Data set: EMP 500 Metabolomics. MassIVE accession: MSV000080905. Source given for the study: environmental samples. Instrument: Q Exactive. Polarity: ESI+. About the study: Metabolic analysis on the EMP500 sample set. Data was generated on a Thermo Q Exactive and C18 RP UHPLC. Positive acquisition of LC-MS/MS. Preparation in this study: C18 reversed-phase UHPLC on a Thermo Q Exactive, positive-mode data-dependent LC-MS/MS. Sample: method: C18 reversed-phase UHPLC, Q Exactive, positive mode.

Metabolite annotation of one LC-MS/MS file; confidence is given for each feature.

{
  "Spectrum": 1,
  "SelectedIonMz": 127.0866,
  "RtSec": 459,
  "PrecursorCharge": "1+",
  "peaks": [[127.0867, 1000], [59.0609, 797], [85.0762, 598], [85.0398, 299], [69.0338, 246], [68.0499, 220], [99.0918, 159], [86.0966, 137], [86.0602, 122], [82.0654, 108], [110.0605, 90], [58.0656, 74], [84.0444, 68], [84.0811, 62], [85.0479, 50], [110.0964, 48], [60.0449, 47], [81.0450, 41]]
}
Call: Composition C6H11N2O+; not identified further.
Peaks: 58.0656 = C3H8N+ loss of C3H3NO; 59.0609 = C2H7N2+ loss of C4H4O; 60.0449 = C2H6NO+ loss of C4H5N; 68.0499 = C4H6N+ loss of C2H5NO; 69.0338 = C4H5O+ loss of C2H6N2; 81.0450 = C4H5N2+ loss of C2H6O; 82.0654 = C5H8N+ loss of CH3NO; 84.0444 = C4H6NO+ loss of C2H5N; 84.0811 = C5H10N+ loss of HNCO; 85.0398 = C3H5N2O+ loss of C3H6; 85.0762 = C4H9N2+ loss of C2H2O; 86.0602 = C4H8NO+ loss of C2H3N; 99.0918 = C5H11N2+ loss of CO; 110.0605 = C6H8NO+ loss of NH3; 127.0867 = C6H11N2O+ (precursor)

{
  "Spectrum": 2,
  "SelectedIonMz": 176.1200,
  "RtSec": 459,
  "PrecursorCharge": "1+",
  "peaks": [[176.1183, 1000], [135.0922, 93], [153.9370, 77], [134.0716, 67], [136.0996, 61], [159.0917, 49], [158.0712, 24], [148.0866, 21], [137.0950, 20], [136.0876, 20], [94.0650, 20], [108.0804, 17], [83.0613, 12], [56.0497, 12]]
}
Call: Composition C10H14N3+; not identified further.
Peaks: 56.0497 = C3H6N+; 83.0613 = C4H7N2+ loss of C6H7N; 94.0650 = C6H8N+ loss of C4H6N2; 108.0804 = C7H10N+ loss of C3H4N2; 134.0716 = C7H8N3+ loss of C3H6; 135.0922 = C8H11N2+ loss of C2H3N; 136.0876 = C7H10N3+ loss of C3H4; 136.0996 = C8H12N2+•; 148.0866 = C8H10N3+ loss of C2H4; 159.0917 = C10H11N2+ loss of NH3; 176.1183 = C10H14N3+ (precursor)

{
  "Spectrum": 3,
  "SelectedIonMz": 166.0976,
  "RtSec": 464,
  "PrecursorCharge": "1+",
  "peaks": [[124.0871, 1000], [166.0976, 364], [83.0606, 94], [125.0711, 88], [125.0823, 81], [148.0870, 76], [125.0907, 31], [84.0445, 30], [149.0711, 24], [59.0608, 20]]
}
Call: Composition C8H12N3O+; not identified further.
Peaks: 83.0606 = C4H7N2+ loss of C4H5NO; 124.0871 = C6H10N3+ loss of C2H2O; 125.0711 = C6H9N2O+ loss of C2H3N; 148.0870 = C8H10N3+ loss of H2O; 166.0976 = C8H12N3O+ (precursor)

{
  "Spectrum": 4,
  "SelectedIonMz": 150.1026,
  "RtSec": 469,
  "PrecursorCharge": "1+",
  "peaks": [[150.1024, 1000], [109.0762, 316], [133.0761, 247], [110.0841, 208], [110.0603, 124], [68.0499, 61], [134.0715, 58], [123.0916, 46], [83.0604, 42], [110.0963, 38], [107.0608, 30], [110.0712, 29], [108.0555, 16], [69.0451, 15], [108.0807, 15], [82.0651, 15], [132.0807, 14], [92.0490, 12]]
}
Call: Composition C8H12N3+; not identified further.
Peaks: 68.0499 = C4H6N+ loss of C4H6N2; 69.0451 = C3H5N2+ loss of C5H7N; 82.0651 = C5H8N+ loss of C3H4N2; 83.0604 = C4H7N2+ loss of C4H5N; 107.0608 = C6H7N2+ loss of C2H5N; 108.0555 = C5H6N3+ loss of C3H6; 108.0807 = C7H10N+ loss of CH2N2; 109.0762 = C6H9N2+ loss of C2H3N; 110.0712 = C5H8N3+ loss of C3H4; 110.0963 = C7H12N+ loss of CN2; 123.0916 = C7H11N2+ loss of HCN; 133.0761 = C8H9N2+ loss of NH3; 134.0715 = C7H8N3+ loss of CH4; 150.1024 = C8H12N3+ (precursor)

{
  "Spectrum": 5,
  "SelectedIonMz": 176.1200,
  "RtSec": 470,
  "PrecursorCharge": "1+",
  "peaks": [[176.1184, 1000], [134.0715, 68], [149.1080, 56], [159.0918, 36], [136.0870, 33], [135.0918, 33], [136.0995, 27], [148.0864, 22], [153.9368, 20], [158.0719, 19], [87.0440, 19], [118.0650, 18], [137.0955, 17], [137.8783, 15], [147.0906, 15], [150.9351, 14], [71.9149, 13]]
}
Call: Composition C10H14N3+; not identified further.
Peaks: 118.0650 = C8H8N+ loss of C2H6N2; 134.0715 = C7H8N3+ loss of C3H6; 135.0918 = C8H11N2+ loss of C2H3N; 136.0870 = C7H10N3+ loss of C3H4; 136.0995 = C8H12N2+•; 137.0955 = C7H11N3+•; 148.0864 = C8H10N3+ loss of C2H4; 149.1080 = C9H13N2+ loss of HCN; 159.0918 = C10H11N2+ loss of NH3; 176.1184 = C10H14N3+ (precursor)
